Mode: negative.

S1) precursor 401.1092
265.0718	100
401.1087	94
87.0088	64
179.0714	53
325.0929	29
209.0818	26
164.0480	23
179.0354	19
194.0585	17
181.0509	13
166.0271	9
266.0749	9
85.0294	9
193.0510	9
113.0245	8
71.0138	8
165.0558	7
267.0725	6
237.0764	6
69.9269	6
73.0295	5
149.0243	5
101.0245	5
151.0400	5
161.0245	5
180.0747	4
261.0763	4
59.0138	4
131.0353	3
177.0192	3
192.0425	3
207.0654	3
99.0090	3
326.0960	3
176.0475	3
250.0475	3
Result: Composition C17H21O11-; not identified further. CE 27.5.
Annotated peaks: m/z 401.1087 precursor; m/z 325.0929 C15H17O8- (C2H4O3 lost); m/z 267.0725 C9H15O9- (C8H6O2 lost); m/z 265.0718 C13H13O6- (C4H8O5 lost); m/z 237.0764 C12H13O5- (C5H8O6 lost); m/z 209.0818 C11H13O4- (C6H8O7 lost); m/z 194.0585 C10H10O4-•; m/z 193.0510 C10H9O4-; m/z 181.0509 C9H9O4-; m/z 179.0714 C10H11O3-; m/z 179.0354 C9H7O4-; m/z 165.0558 C9H9O3-; m/z 164.0480 C9H8O3-•; m/z 161.0245 C9H5O3-; m/z 151.0400 C8H7O3-; m/z 149.0243 C8H5O3-; m/z 113.0245 C5H5O3-; m/z 101.0245 C4H5O3-; m/z 87.0088 C3H3O3-; m/z 85.0294 C4H5O2-; m/z 73.0295 C3H5O2-; m/z 71.0138 C3H3O2-

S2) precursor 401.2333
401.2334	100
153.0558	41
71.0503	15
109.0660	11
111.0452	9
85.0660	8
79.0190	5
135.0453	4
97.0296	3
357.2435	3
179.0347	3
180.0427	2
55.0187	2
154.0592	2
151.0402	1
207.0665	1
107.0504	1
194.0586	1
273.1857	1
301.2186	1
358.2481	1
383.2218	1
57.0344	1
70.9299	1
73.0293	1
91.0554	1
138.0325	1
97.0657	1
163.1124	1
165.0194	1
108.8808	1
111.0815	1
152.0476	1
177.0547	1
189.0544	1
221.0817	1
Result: Composition C24H33O5-; not identified further. CE 27.5.
Annotated peaks: m/z 401.2334 precursor; m/z 357.2435 C23H33O3- (CO2 lost); m/z 179.0347 C9H7O4-; m/z 153.0558 C8H9O3-; m/z 135.0453 C8H7O2-; m/z 111.0452 C6H7O2-; m/z 109.0660 C7H9O-; m/z 97.0296 C5H5O2-; m/z 85.0660 C5H9O-; m/z 79.0190 C5H3O-; m/z 71.0503 C4H7O-; m/z 55.0187 C3H3O-

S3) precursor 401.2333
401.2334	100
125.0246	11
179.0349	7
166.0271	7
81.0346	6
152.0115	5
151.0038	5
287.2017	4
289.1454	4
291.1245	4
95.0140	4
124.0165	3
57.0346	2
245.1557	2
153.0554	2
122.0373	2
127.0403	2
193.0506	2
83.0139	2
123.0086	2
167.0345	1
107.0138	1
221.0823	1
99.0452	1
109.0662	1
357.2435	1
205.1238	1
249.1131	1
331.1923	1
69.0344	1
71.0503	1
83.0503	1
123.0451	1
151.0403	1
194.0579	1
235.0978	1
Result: Composition C24H33O5-; not identified further. CE 27.5.
Annotated peaks: m/z 401.2334 precursor; m/z 357.2435 C23H33O3- (CO2 lost); m/z 331.1923 C20H27O4- (C4H6O lost); m/z 291.1245 C16H19O5- (C8H14 lost); m/z 289.1454 C17H21O4- (C7H12O lost); m/z 287.2017 C19H27O2- (C5H6O3 lost); m/z 249.1131 C14H17O4- (C10H16O lost); m/z 245.1557 C16H21O2- (C8H12O3 lost); m/z 235.0978 C13H15O4- (C11H18O lost); m/z 221.0823 C12H13O4- (C12H20O lost); m/z 205.1238 C13H17O2- (C11H16O3 lost); m/z 193.0506 C10H9O4-; m/z 179.0349 C9H7O4-; m/z 167.0345 C8H7O4-; m/z 166.0271 C8H6O4-•; m/z 153.0554 C8H9O3-; m/z 152.0115 C7H4O4-•; m/z 151.0403 C8H7O3-; m/z 127.0403 C6H7O3-; m/z 125.0246 C6H5O3-; m/z 124.0165 C6H4O3-•; m/z 123.0451 C7H7O2-; m/z 122.0373 C7H6O2-•; m/z 109.0662 C7H9O-; m/z 99.0452 C5H7O2-; m/z 95.0140 C5H3O2-; m/z 83.0503 C5H7O-; m/z 83.0139 C4H3O2-; m/z 81.0346 C5H5O-; m/z 71.0503 C4H7O-; m/z 69.0344 C4H5O-; m/z 57.0346 C3H5O-

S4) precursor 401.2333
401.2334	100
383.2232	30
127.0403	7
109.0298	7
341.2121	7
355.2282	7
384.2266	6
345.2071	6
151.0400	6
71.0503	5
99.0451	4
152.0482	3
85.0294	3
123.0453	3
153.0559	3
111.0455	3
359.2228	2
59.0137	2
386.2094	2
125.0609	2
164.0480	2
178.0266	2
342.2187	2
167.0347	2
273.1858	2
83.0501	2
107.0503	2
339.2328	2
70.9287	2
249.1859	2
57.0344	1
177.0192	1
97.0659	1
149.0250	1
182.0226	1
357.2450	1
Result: Composition C24H33O5-; not identified further. CE 27.5.
Annotated peaks: m/z 401.2334 precursor; m/z 383.2232 C24H31O4- (H2O lost); m/z 359.2228 C22H31O4- (C2H2O lost); m/z 357.2450 C23H33O3- (CO2 lost); m/z 355.2282 C23H31O3- (CH2O2 lost); m/z 345.2071 C21H29O4- (C3H4O lost); m/z 341.2121 C22H29O3- (C2H4O2 lost); m/z 339.2328 C23H31O2- (CH2O3 lost); m/z 273.1858 C18H25O2- (C6H8O3 lost); m/z 249.1859 C16H25O2- (C8H8O3 lost); m/z 177.0192 C9H5O4-; m/z 167.0347 C8H7O4-; m/z 153.0559 C8H9O3-; m/z 152.0482 C8H8O3-•; m/z 151.0400 C8H7O3-; m/z 149.0250 C8H5O3-; m/z 127.0403 C6H7O3-; m/z 125.0609 C7H9O2-; m/z 123.0453 C7H7O2-; m/z 111.0455 C6H7O2-; m/z 109.0298 C6H5O2-; m/z 107.0503 C7H7O-; m/z 99.0451 C5H7O2-; m/z 97.0659 C6H9O-; m/z 85.0294 C4H5O2-; m/z 83.0501 C5H7O-; m/z 71.0503 C4H7O-; m/z 59.0137 C2H3O2-; m/z 57.0344 C3H5O-

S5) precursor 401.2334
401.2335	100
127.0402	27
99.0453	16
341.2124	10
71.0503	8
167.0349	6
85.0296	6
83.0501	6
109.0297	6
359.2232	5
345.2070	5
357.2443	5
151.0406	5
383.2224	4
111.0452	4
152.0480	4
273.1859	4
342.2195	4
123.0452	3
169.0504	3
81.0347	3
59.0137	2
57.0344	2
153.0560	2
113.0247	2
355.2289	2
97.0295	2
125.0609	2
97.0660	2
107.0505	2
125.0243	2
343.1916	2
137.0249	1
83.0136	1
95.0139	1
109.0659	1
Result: Composition C24H33O5-; not identified further. CE 27.5.
Annotated peaks: m/z 401.2335 precursor; m/z 383.2224 C24H31O4- (H2O lost); m/z 359.2232 C22H31O4- (C2H2O lost); m/z 357.2443 C23H33O3- (CO2 lost); m/z 355.2289 C23H31O3- (CH2O2 lost); m/z 345.2070 C21H29O4- (C3H4O lost); m/z 343.1916 C21H27O4- (C3H6O lost); m/z 341.2124 C22H29O3- (C2H4O2 lost); m/z 273.1859 C18H25O2- (C6H8O3 lost); m/z 169.0504 C8H9O4-; m/z 167.0349 C8H7O4-; m/z 153.0560 C8H9O3-; m/z 152.0480 C8H8O3-•; m/z 151.0406 C8H7O3-; m/z 137.0249 C7H5O3-; m/z 127.0402 C6H7O3-; m/z 125.0609 C7H9O2-; m/z 125.0243 C6H5O3-; m/z 123.0452 C7H7O2-; m/z 113.0247 C5H5O3-; m/z 111.0452 C6H7O2-; m/z 109.0659 C7H9O-; m/z 109.0297 C6H5O2-; m/z 107.0505 C7H7O-; m/z 99.0453 C5H7O2-; m/z 97.0660 C6H9O-; m/z 97.0295 C5H5O2-; m/z 95.0139 C5H3O2-; m/z 85.0296 C4H5O2-; m/z 83.0501 C5H7O-; m/z 83.0136 C4H3O2-; m/z 81.0347 C5H5O-; m/z 71.0503 C4H7O-; m/z 59.0137 C2H3O2-; m/z 57.0344 C3H5O-

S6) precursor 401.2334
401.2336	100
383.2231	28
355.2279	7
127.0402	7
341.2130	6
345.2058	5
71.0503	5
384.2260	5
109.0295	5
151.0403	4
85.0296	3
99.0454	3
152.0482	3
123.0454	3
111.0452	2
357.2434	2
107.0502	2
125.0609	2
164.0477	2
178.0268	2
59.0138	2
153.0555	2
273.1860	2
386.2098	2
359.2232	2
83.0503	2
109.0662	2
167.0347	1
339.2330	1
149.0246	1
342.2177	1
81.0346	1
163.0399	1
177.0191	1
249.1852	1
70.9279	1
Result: Composition C24H33O5-; not identified further. CE 27.5.
Annotated peaks: m/z 401.2336 precursor; m/z 383.2231 C24H31O4- (H2O lost); m/z 359.2232 C22H31O4- (C2H2O lost); m/z 357.2434 C23H33O3- (CO2 lost); m/z 355.2279 C23H31O3- (CH2O2 lost); m/z 341.2130 C22H29O3- (C2H4O2 lost); m/z 339.2330 C23H31O2- (CH2O3 lost); m/z 273.1860 C18H25O2- (C6H8O3 lost); m/z 177.0191 C9H5O4-; m/z 167.0347 C8H7O4-; m/z 163.0399 C9H7O3-; m/z 153.0555 C8H9O3-; m/z 152.0482 C8H8O3-•; m/z 151.0403 C8H7O3-; m/z 149.0246 C8H5O3-; m/z 127.0402 C6H7O3-; m/z 125.0609 C7H9O2-; m/z 123.0454 C7H7O2-; m/z 111.0452 C6H7O2-; m/z 109.0662 C7H9O-; m/z 109.0295 C6H5O2-; m/z 107.0502 C7H7O-; m/z 99.0454 C5H7O2-; m/z 85.0296 C4H5O2-; m/z 83.0503 C5H7O-; m/z 81.0346 C5H5O-; m/z 71.0503 C4H7O-; m/z 59.0138 C2H3O2-

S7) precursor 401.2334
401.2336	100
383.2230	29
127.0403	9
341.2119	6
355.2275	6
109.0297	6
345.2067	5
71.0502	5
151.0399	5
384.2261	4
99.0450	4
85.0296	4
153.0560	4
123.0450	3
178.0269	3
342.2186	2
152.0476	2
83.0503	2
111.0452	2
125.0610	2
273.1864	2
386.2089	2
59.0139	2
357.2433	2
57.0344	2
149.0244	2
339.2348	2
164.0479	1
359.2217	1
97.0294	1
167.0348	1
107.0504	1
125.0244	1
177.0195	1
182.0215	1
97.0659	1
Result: Composition C24H33O5-; not identified further. CE 27.5.
Annotated peaks: m/z 401.2336 precursor; m/z 383.2230 C24H31O4- (H2O lost); m/z 357.2433 C23H33O3- (CO2 lost); m/z 355.2275 C23H31O3- (CH2O2 lost); m/z 341.2119 C22H29O3- (C2H4O2 lost); m/z 273.1864 C18H25O2- (C6H8O3 lost); m/z 178.0269 C9H6O4-•; m/z 177.0195 C9H5O4-; m/z 167.0348 C8H7O4-; m/z 153.0560 C8H9O3-; m/z 151.0399 C8H7O3-; m/z 149.0244 C8H5O3-; m/z 127.0403 C6H7O3-; m/z 125.0610 C7H9O2-; m/z 125.0244 C6H5O3-; m/z 123.0450 C7H7O2-; m/z 111.0452 C6H7O2-; m/z 109.0297 C6H5O2-; m/z 107.0504 C7H7O-; m/z 99.0450 C5H7O2-; m/z 97.0294 C5H5O2-; m/z 85.0296 C4H5O2-; m/z 83.0503 C5H7O-; m/z 71.0502 C4H7O-; m/z 59.0139 C2H3O2-; m/z 57.0344 C3H5O-

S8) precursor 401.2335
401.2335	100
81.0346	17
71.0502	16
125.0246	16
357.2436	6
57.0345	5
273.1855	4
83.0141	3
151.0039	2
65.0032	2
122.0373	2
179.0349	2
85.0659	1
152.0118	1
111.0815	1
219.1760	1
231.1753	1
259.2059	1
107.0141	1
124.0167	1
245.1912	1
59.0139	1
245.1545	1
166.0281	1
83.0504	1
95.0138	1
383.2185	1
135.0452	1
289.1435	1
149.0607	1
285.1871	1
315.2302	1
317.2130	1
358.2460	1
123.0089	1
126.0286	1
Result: Composition C24H33O5-; not identified further. CE 27.5.
Annotated peaks: m/z 401.2335 precursor; m/z 357.2436 C23H33O3- (CO2 lost); m/z 273.1855 C18H25O2- (C6H8O3 lost); m/z 245.1912 C17H25O- (C7H8O4 lost); m/z 245.1545 C16H21O2- (C8H12O3 lost); m/z 231.1753 C16H23O- (C8H10O4 lost); m/z 219.1760 C15H23O- (C9H10O4 lost); m/z 179.0349 C9H7O4-; m/z 135.0452 C8H7O2-; m/z 125.0246 C6H5O3-; m/z 122.0373 C7H6O2-•; m/z 111.0815 C7H11O-; m/z 95.0138 C5H3O2-; m/z 85.0659 C5H9O-; m/z 83.0504 C5H7O-; m/z 83.0141 C4H3O2-; m/z 81.0346 C5H5O-; m/z 71.0502 C4H7O-; m/z 65.0032 C4HO-; m/z 59.0139 C2H3O2-; m/z 57.0345 C3H5O-

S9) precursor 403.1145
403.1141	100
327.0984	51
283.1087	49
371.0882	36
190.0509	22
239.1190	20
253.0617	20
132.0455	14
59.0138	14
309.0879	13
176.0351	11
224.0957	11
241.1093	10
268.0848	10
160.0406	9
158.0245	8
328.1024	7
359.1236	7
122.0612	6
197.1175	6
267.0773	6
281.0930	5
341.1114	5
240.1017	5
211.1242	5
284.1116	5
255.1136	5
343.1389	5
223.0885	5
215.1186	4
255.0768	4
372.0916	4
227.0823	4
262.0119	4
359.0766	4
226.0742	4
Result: Likely formula C19H20N2O8 ([M-H]-, ion C19H19N2O8-). CE 27.5.
Annotated peaks: m/z 403.1141 precursor; m/z 371.0882 C18H15N2O7- (CH4O lost); m/z 327.0984 C17H15N2O5- (C2H4O3 lost); m/z 309.0879 C17H13N2O4- (C2H6O4 lost); m/z 283.1087 C16H15N2O3- (C3H4O5 lost); m/z 281.0930 C16H13N2O3- (C3H6O5 lost); m/z 267.0773 C15H11N2O3- (C4H8O5 lost); m/z 255.1136 C15H15N2O2- (C4H4O6 lost); m/z 253.0617 C14H9N2O3- (C5H10O5 lost); m/z 239.1190 C15H15N2O- (C4H4O7 lost); m/z 227.0823 C13H11N2O2- (C6H8O6 lost); m/z 224.0957 C14H12N2O-•; m/z 223.0885 C14H11N2O- (C5H8O7 lost); m/z 215.1186 C13H15N2O- (C6H4O7 lost); m/z 211.1242 C14H15N2- (C5H4O8 lost); m/z 190.0509 C10H8NO3-; m/z 176.0351 C9H6NO3-; m/z 160.0406 C9H6NO2-; m/z 132.0455 C8H6NO-; m/z 122.0612 C7H8NO-; m/z 59.0138 C2H3O2-

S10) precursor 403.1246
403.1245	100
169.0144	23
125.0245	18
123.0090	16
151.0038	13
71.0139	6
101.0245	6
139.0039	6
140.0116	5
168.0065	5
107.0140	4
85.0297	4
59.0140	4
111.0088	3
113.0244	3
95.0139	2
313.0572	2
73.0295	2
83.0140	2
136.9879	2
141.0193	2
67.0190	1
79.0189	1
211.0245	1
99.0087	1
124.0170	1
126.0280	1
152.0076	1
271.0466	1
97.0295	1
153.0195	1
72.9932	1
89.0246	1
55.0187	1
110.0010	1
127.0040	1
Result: Likely formula C17H24O11 ([M-H]-, ion C17H23O11-). CE 27.5.
Possible structures for C17H24O11 [M-H]- (probability): 0.15 CC(O)C(C)OC1OC(COC(=O)c2cc(O)c(O)c(O)c2)C(O)C(O)C1O (in silico); 0.85 something else
Annotated peaks: m/z 403.1245 precursor; m/z 313.0572 C13H13O9- (C4H10O2 lost); m/z 271.0466 C11H11O8- (C6H12O3 lost); m/z 211.0245 C9H7O6- (C8H16O5 lost); m/z 169.0144 C7H5O5-; m/z 168.0065 C7H4O5-•; m/z 141.0193 C6H5O4-; m/z 140.0116 C6H4O4-•; m/z 125.0245 C6H5O3-; m/z 113.0244 C5H5O3-; m/z 111.0088 C5H3O3-; m/z 101.0245 C4H5O3-; m/z 99.0087 C4H3O3-; m/z 95.0139 C5H3O2-; m/z 85.0297 C4H5O2-; m/z 83.0140 C4H3O2-; m/z 79.0189 C5H3O-; m/z 73.0295 C3H5O2-; m/z 71.0139 C3H3O2-; m/z 67.0190 C4H3O-; m/z 59.0140 C2H3O2-

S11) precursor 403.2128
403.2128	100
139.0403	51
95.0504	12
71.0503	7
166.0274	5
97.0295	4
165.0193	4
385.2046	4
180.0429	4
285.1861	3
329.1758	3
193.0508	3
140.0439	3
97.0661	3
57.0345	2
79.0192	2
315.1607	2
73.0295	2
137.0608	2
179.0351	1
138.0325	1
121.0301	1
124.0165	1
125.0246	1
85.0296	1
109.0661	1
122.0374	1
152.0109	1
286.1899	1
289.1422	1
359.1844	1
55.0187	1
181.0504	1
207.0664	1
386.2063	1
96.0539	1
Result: Likely formula C23H32O6 ([M-H]-, ion C23H31O6-). CE 27.5.
Annotated peaks: m/z 403.2128 precursor; m/z 329.1758 C20H25O4- (C3H6O2 lost); m/z 285.1861 C19H25O2- (C4H6O4 lost); m/z 193.0508 C10H9O4-; m/z 165.0193 C8H5O4-; m/z 139.0403 C7H7O3-; m/z 97.0661 C6H9O-; m/z 97.0295 C5H5O2-; m/z 95.0504 C6H7O-; m/z 79.0192 C5H3O-; m/z 71.0503 C4H7O-; m/z 57.0345 C3H5O-

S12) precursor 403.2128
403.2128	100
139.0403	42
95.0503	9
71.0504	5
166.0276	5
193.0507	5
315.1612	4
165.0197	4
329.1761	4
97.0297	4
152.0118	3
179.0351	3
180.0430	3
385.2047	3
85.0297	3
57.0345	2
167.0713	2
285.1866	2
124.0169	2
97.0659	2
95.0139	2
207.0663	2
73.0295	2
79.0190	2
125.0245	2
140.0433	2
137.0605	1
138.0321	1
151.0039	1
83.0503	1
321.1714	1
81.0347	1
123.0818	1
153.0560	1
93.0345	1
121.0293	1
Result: Likely formula C23H32O6 ([M-H]-, ion C23H31O6-). CE 27.5.
Annotated peaks: m/z 403.2128 precursor; m/z 329.1761 C20H25O4- (C3H6O2 lost); m/z 315.1612 C19H23O4- (C4H8O2 lost); m/z 285.1866 C19H25O2- (C4H6O4 lost); m/z 207.0663 C11H11O4- (C12H20O2 lost); m/z 193.0507 C10H9O4-; m/z 179.0351 C9H7O4-; m/z 167.0713 C9H11O3-; m/z 166.0276 C8H6O4-•; m/z 165.0197 C8H5O4-; m/z 139.0403 C7H7O3-; m/z 125.0245 C6H5O3-; m/z 97.0659 C6H9O-; m/z 97.0297 C5H5O2-; m/z 95.0503 C6H7O-; m/z 95.0139 C5H3O2-; m/z 85.0297 C4H5O2-; m/z 79.0190 C5H3O-; m/z 73.0295 C3H5O2-; m/z 71.0504 C4H7O-; m/z 57.0345 C3H5O-

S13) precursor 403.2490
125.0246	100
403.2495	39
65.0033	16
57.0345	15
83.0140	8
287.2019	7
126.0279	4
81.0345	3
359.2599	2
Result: Composition C24H35O5-; not identified further. CE 27.5.
Annotated peaks: m/z 403.2495 precursor; m/z 287.2019 C19H27O2- (C5H8O3 lost); m/z 125.0246 C6H5O3-; m/z 83.0140 C4H3O2-; m/z 65.0033 C4HO-; m/z 57.0345 C3H5O-

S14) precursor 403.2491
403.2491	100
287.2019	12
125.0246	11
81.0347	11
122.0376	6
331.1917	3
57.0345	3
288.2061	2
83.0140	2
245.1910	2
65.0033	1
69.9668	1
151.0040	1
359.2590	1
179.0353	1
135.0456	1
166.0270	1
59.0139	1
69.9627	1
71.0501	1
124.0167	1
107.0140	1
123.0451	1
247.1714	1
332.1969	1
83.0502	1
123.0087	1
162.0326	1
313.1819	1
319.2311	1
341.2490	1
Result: Composition C24H35O5-; not identified further. CE 27.5.
Annotated peaks: m/z 403.2491 precursor; m/z 359.2590 C23H35O3- (CO2 lost); m/z 341.2490 C23H33O2- (CH2O3 lost); m/z 331.1917 C20H27O4- (C4H8O lost); m/z 313.1819 C20H25O3- (C4H10O2 lost); m/z 287.2019 C19H27O2- (C5H8O3 lost); m/z 247.1714 C16H23O2- (C8H12O3 lost); m/z 245.1910 C17H25O- (C7H10O4 lost); m/z 179.0353 C9H7O4-; m/z 135.0456 C8H7O2-; m/z 125.0246 C6H5O3-; m/z 123.0451 C7H7O2-; m/z 122.0376 C7H6O2-•; m/z 83.0502 C5H7O-; m/z 83.0140 C4H3O2-; m/z 81.0347 C5H5O-; m/z 71.0501 C4H7O-; m/z 65.0033 C4HO-; m/z 59.0139 C2H3O2-; m/z 57.0345 C3H5O-

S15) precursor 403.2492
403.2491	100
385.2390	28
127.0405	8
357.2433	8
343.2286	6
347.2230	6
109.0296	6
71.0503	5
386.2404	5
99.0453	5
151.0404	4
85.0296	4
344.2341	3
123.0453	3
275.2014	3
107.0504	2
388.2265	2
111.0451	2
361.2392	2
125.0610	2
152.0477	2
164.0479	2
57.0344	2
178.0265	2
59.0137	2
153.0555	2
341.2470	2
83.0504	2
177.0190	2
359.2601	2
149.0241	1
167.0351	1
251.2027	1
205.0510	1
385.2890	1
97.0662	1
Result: Composition C24H35O5-; not identified further. CE 27.5.
Annotated peaks: m/z 403.2491 precursor; m/z 385.2390 C24H33O4- (H2O lost); m/z 361.2392 C22H33O4- (C2H2O lost); m/z 359.2601 C23H35O3- (CO2 lost); m/z 357.2433 C23H33O3- (CH2O2 lost); m/z 347.2230 C21H31O4- (C3H4O lost); m/z 343.2286 C22H31O3- (C2H4O2 lost); m/z 275.2014 C18H27O2- (C6H8O3 lost); m/z 251.2027 C16H27O2- (C8H8O3 lost); m/z 205.0510 C11H9O4- (C13H26O lost); m/z 177.0190 C9H5O4-; m/z 167.0351 C8H7O4-; m/z 153.0555 C8H9O3-; m/z 151.0404 C8H7O3-; m/z 149.0241 C8H5O3-; m/z 127.0405 C6H7O3-; m/z 125.0610 C7H9O2-; m/z 123.0453 C7H7O2-; m/z 111.0451 C6H7O2-; m/z 109.0296 C6H5O2-; m/z 107.0504 C7H7O-; m/z 99.0453 C5H7O2-; m/z 97.0662 C6H9O-; m/z 85.0296 C4H5O2-; m/z 83.0504 C5H7O-; m/z 71.0503 C4H7O-; m/z 59.0137 C2H3O2-; m/z 57.0344 C3H5O-

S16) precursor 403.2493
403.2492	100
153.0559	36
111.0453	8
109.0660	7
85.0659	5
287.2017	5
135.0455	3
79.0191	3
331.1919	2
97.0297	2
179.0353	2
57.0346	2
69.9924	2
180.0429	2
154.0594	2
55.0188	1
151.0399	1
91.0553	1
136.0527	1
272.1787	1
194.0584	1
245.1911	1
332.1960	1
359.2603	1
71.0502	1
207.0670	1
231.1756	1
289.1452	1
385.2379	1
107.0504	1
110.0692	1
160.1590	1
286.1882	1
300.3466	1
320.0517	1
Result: Composition C24H35O5-; not identified further. CE 27.5.
Annotated peaks: m/z 403.2492 precursor; m/z 331.1919 C20H27O4- (C4H8O lost); m/z 287.2017 C19H27O2- (C5H8O3 lost); m/z 179.0353 C9H7O4-; m/z 153.0559 C8H9O3-; m/z 135.0455 C8H7O2-; m/z 111.0453 C6H7O2-; m/z 109.0660 C7H9O-; m/z 97.0297 C5H5O2-; m/z 85.0659 C5H9O-; m/z 79.0191 C5H3O-; m/z 57.0346 C3H5O-

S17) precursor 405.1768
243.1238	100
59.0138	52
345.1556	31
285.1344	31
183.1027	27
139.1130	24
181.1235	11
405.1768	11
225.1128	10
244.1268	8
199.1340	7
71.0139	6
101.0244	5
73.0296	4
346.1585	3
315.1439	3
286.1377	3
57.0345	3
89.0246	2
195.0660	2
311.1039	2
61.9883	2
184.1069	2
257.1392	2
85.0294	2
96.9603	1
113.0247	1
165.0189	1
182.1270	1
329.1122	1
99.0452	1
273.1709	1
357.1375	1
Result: Composition C18H29O10-; not identified further. CE 27.5.
Annotated peaks: m/z 405.1768 precursor; m/z 345.1556 C16H25O8- (C2H4O2 lost); m/z 285.1344 C14H21O6- (C4H8O4 lost); m/z 243.1238 C12H19O5- (C6H10O5 lost); m/z 225.1128 C12H17O4- (C6H12O6 lost); m/z 199.1340 C11H19O3-; m/z 183.1027 C10H15O3-; m/z 181.1235 C11H17O2-; m/z 139.1130 C9H15O-; m/z 101.0244 C4H5O3-; m/z 71.0139 C3H3O2-; m/z 59.0138 C2H3O2-

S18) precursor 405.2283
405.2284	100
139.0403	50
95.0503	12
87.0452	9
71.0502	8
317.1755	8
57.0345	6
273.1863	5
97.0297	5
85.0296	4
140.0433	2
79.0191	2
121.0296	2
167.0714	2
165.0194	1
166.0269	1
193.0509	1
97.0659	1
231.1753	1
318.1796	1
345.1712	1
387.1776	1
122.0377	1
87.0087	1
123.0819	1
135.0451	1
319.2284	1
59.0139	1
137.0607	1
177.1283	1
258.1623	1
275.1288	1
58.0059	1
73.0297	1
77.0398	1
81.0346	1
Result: Likely formula C23H34O6 ([M-H]-, ion C23H33O6-). CE 27.5.
Annotated peaks: m/z 405.2284 precursor; m/z 317.1755 C19H25O4- (C4H8O2 lost); m/z 273.1863 C18H25O2- (C5H8O4 lost); m/z 139.0403 C7H7O3-; m/z 97.0297 C5H5O2-; m/z 95.0503 C6H7O-; m/z 87.0452 C4H7O2-; m/z 85.0296 C4H5O2-; m/z 71.0502 C4H7O-; m/z 57.0345 C3H5O-

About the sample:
Study organism: Syzygium hancei
Mass spectrometer: Q Exactive
Project: Reference metabolome of Syzygium hancei, several tissues, redundant spectra removed
